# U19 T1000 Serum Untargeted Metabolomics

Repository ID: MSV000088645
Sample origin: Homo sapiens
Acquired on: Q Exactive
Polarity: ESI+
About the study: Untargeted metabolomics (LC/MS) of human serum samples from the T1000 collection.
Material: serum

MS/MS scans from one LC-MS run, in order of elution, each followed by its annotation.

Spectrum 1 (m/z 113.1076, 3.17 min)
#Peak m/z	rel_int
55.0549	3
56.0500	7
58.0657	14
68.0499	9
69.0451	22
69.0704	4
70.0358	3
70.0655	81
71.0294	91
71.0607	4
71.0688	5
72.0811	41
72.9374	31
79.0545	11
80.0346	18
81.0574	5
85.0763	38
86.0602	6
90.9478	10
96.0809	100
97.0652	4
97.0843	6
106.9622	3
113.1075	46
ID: The ion is C6H13N2+. (p = 1.00).
Peak formulas, by exact mass: 56.0500 C3H6N+ (loss of C3H7N); 58.0657 C3H8N+ (loss of C3H5N); 68.0499 C4H6N+ (loss of C2H7N); 69.0451 C3H5N2+ (loss of C3H8); 70.0655 C4H8N+ (loss of C2H5N); 72.0811 C4H10N+ (loss of C2H3N); 85.0763 C4H9N2+ (loss of C2H4); 96.0809 C6H10N+ (loss of NH3); 113.1075 C6H13N2+ (precursor)

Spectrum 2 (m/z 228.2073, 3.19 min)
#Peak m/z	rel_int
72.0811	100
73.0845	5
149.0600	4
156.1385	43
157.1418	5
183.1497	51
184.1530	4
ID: The ion is C12H26N3O+. (p = 0.92).
Peak formulas, by exact mass: 72.0811 C4H10N+ (loss of C8H16N2O); 156.1385 C9H18NO+ (loss of C3H8N2); 183.1497 C10H19N2O+ (loss of C2H7N)

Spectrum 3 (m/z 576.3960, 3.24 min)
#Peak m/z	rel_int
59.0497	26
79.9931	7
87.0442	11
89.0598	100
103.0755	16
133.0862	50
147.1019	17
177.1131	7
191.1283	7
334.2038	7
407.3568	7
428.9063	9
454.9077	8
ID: C26H58NO12+; most likely C26H54O12 as [M+NH4]+. No structure assigned. Likely class: Organooxygen compounds. (p = 0.97).
Ranked candidates for C26H54O12 [M+NH4]+: COCCOCCOCCOCCOCCOCCOCCOCCOCCOCCOCCOC(C)C, p=21%; CCCOCCOCCOCCOCCOCCOCCOCCOCCOCCOCCOCCOC, p=9%; CCCOCCOCCOCCOCC(COCCOCCOCCOC)OCCOCCOCCOC, p=4%; something else, p=66%
Peak formulas, by exact mass: 59.0497 C3H7O+; 87.0442 C4H7O2+; 89.0598 C4H9O2+; 103.0755 C5H11O2+; 133.0862 C6H13O3+; 147.1019 C7H15O3+; 177.1131 C8H17O4+; 191.1283 C9H19O4+

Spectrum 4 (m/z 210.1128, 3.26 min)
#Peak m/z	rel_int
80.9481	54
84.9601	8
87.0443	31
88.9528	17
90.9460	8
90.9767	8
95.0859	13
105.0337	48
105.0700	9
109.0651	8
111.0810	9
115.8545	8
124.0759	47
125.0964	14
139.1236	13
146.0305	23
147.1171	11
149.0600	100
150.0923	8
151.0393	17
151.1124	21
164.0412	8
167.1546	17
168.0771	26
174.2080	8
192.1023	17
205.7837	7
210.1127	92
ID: C11H16NO3+; most likely C11H15NO3 as [M+H]+. No structure assigned. (p = 0.91).
Ranked candidates for C11H15NO3 [M+H]+: N,N-bis(2-hydroxyethyl)benzamide, O=C(c1ccccc1)N(CCO)CCO, p=12%; something else, p=88%
Peak formulas, by exact mass: 87.0443 C4H7O2+ (loss of C7H9NO); 95.0859 C7H11+ (loss of C4H5NO3); 105.0337 C7H5O+ (loss of C4H11NO2); 105.0700 C8H9+ (loss of C3H7NO3); 109.0651 C7H9O+ (loss of C4H7NO2); 111.0810 C7H11O+ (loss of C4H5NO2); 124.0759 C7H10NO+ (loss of C4H6O2); 125.0964 C8H13O+ (loss of C3H3NO2); 149.0600 C9H9O2+ (loss of C2H7NO); 150.0923 C9H12NO+ (loss of C2H4O2); 151.0393 C8H7O3+ (loss of C3H9N); 151.1124 C10H15O+ (loss of CHNO2); 192.1023 C11H14NO2+ (loss of H2O); 210.1127 C11H16NO3+ (precursor)

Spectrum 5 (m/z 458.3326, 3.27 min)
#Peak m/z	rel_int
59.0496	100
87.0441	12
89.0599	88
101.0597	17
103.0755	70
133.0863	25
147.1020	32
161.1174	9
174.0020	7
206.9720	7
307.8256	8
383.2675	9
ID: C21H48NO9+; most likely C21H44O9 as [M+NH4]+. No structure assigned. Likely class: Organooxygen compounds. (p = 0.97).
Ranked candidates for C21H44O9 [M+NH4]+: CCCCOCCOCCOCCOCCOCCOCCOCCOCCOC, p=17%; something else, p=83%
Peak formulas, by exact mass: 59.0496 C3H7O+; 87.0441 C4H7O2+; 89.0599 C4H9O2+; 101.0597 C5H9O2+; 103.0755 C5H11O2+; 133.0863 C6H13O3+; 147.1020 C7H15O3+; 161.1174 C8H17O3+

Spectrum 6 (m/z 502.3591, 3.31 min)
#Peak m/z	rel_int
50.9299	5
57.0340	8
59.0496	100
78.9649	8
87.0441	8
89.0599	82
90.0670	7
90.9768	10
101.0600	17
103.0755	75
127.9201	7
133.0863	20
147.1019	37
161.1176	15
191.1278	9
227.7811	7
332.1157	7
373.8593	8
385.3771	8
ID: C23H52NO10+; most likely C23H48O10 as [M+NH4]+. No structure assigned. Likely class: Organooxygen compounds. (p = 0.95).
Ranked candidates for C23H48O10 [M+NH4]+: CCCCOCCOCCOCCOCCOCCOCCOCCOCCOCCOC, p=20%; something else, p=80%
Peak formulas, by exact mass: 57.0340 C3H5O+; 59.0496 C3H7O+; 87.0441 C4H7O2+; 89.0599 C4H9O2+; 101.0600 C5H9O2+; 103.0755 C5H11O2+; 133.0863 C6H13O3+; 147.1019 C7H15O3+; 161.1176 C8H17O3+; 191.1278 C9H19O4+

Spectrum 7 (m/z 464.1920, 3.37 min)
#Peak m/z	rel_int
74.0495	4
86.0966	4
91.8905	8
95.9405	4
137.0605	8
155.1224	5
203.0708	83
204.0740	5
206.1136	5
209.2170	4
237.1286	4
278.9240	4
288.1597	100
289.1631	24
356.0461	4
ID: C23H30NO9+; most likely C23H29NO9 as [M+H]+. No structure assigned. Likely class: Organooxygen compounds. (p = 0.94).
Ranked candidates for C23H29NO9 [M+H]+: COc1cc(C=CC=CC(=O)N2CCCCC2)ccc1OC1OC(C(=O)O)C(O)C(O)C1O (in silico), p=20%; something else, p=80%
Peak formulas, by exact mass: 137.0605 C8H9O2+; 203.0708 C12H11O3+; 288.1597 C17H22NO3+ (loss of C6H8O6)

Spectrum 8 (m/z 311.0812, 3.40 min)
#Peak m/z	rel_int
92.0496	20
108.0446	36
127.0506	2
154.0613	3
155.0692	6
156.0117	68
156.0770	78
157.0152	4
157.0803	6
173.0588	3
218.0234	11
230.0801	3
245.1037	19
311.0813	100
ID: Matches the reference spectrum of Sulfadimethoxine. Formula C12H14N4O4S, ion [M+H]+, structure c1cc(N)ccc1S(=O)(=O)Nc1cc(OC)nc(OC)n1. Ambiguous: Sulfadoxine (COc1ncnc(NS(=O)(=O)c2ccc(N)cc2)c1OC) fits too. Class: Benzene and substituted derivatives.
Peak formulas, by exact mass: 92.0496 C6H6N+; 108.0446 C6H6NO+; 127.0506 C5H7N2O2+ (loss of C7H8N2O2S); 154.0613 C6H8N3O2+ (loss of C6H7NO2S); 156.0117 C6H6NO2S+ (loss of C6H9N3O2); 156.0770 C6H10N3O2+ (loss of C6H5NO2S); 218.0234 C6H8N3O4S+ (loss of C6H7N); 245.1037 C12H13N4O2+ (loss of H2O2S); 311.0813 C12H15N4O4S+ (precursor)

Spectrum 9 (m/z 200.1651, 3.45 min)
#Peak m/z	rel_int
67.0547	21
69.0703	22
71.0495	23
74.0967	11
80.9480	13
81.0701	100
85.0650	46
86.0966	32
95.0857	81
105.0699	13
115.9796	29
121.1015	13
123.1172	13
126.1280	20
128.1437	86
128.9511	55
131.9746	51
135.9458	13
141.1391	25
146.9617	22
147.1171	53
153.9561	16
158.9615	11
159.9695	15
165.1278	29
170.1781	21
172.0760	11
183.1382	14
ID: The ion is C11H22NO2+. (p = 0.96).
Peak formulas, by exact mass: 67.0547 C5H7+ (loss of C6H15NO2); 69.0703 C5H9+ (loss of C6H13NO2); 71.0495 C4H7O+ (loss of C7H15NO); 81.0701 C6H9+ (loss of C5H13NO2); 85.0650 C5H9O+ (loss of C6H13NO); 95.0857 C7H11+ (loss of C4H11NO2); 105.0699 C8H9+ (loss of C3H13NO2); 121.1015 C9H13+ (loss of C2H9NO2); 123.1172 C9H15+ (loss of C2H7NO2); 147.1171 C11H15+ (loss of 2 H2O + NH3); 165.1278 C11H17O+ (loss of H2O + NH3); 183.1382 C11H19O2+ (loss of NH3)

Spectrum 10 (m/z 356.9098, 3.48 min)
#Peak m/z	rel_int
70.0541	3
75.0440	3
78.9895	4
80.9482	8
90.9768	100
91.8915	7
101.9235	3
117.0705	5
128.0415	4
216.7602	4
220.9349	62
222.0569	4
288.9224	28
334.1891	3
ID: Unassigned.

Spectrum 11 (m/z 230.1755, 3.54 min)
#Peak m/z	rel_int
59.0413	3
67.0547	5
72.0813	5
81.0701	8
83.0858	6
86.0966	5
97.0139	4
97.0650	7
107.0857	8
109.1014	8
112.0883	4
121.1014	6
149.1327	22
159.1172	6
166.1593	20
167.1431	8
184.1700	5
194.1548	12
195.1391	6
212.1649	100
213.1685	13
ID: C12H24NO3+; most likely C12H23NO3 as [M+H]+. No structure assigned. Likely class: Fatty Acyls. (p = 0.96).
Ranked candidates for C12H23NO3 [M+H]+: 12-amino-12-oxododecanoic acid, NC(=O)CCCCCCCCCCC(=O)O (in silico), p=21%; something else, p=79%
Peak formulas, by exact mass: 67.0547 C5H7+ (loss of C7H17NO3); 72.0813 C4H10N+ (loss of C8H14O3); 81.0701 C6H9+ (loss of C6H15NO3); 83.0858 C6H11+ (loss of C6H13NO3); 86.0966 C5H12N+ (loss of C7H12O3); 97.0650 C6H9O+ (loss of C6H15NO2); 107.0857 C8H11+ (loss of C4H13NO3); 109.1014 C8H13+ (loss of C4H11NO3); 121.1014 C9H13+ (loss of C3H11NO3); 149.1327 C11H17+ (loss of CH7NO3); 159.1172 C12H15+ (loss of H9NO3); 166.1593 C11H20N+ (loss of CH2O2 + H2O); 167.1431 C11H19O+ (loss of CH5NO2); 184.1700 C11H22NO+ (loss of CH2O2); 194.1548 C12H20NO+ (loss of 2 H2O); 195.1391 C12H19O2+ (loss of H2O + NH3); 212.1649 C12H22NO2+ (loss of H2O)

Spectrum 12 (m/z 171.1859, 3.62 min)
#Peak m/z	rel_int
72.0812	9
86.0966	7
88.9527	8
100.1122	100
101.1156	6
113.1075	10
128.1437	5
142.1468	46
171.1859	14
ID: C10H23N2+; most likely C10H22N2 as [M+H]+. No structure assigned. (p = 0.89).
Ranked candidates for C10H22N2 [M+H]+: N,N,N',N'-tetraethylethene-1,2-diamine, CCN(C=CN(CC)CC)CC, p=17%; something else, p=83%
Peak formulas, by exact mass: 72.0812 C4H10N+ (loss of C6H13N); 86.0966 C5H12N+ (loss of C5H11N); 100.1122 C6H14N+ (loss of C4H9N); 113.1075 C6H13N2+ (loss of C4H10); 128.1437 C8H18N+ (loss of C2H5N); 171.1859 C10H23N2+ (precursor)
